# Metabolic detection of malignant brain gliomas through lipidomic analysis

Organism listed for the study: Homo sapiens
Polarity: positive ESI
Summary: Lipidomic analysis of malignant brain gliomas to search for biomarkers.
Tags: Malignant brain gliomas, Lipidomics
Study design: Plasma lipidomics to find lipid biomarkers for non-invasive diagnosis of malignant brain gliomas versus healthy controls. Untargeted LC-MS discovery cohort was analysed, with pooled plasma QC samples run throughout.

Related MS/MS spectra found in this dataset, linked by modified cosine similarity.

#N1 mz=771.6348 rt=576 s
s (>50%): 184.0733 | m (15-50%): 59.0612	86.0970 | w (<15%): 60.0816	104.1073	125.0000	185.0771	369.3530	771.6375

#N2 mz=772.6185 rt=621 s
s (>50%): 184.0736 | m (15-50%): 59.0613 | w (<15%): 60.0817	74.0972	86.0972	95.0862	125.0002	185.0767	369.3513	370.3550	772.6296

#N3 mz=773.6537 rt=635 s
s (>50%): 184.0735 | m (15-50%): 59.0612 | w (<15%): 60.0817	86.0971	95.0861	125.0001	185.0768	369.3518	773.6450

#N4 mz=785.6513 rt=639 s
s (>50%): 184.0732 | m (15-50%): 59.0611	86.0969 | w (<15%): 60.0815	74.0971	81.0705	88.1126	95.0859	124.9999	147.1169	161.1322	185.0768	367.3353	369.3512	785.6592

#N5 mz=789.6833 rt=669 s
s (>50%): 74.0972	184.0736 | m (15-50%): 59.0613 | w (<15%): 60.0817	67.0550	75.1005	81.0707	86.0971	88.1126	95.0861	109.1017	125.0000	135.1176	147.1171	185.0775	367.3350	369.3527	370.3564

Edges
N1 to N3: +2.0189, +H2
N1 to N2: +0.9837, +O -HN
N3 to N4: +11.9976, +C
N4 to N5: +4.0320, +H4

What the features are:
N1: Lipid: SM 39:2;O2 (C44H87N2O6P, [M+H]+).
N3: Fragment formulas: 86.0971 C5H12N+, 59.0612 C2H7N2+. sphingomyelin; SM 39:1;O2; C44H89N2O6P; [M+H]+.
N2: Level 3: PC O-36:2 | C44H86NO7P | [M+H]+.
N4: Fragments are those of a sphingomyelin. Mass fits SM 40:2;O2, C45H89N2O6P, as [M+H]+. Sum composition; the individual chains are not resolved.
N5: Main product ions: 369.3527 C27H45+, 86.0971 C5H12N+, 74.0972 C4H12N+, 59.0613 C2H7N2+. Fragments are those of a sphingomyelin. Mass fits SM 40:0;O2, C45H93N2O6P, as [M+H]+.
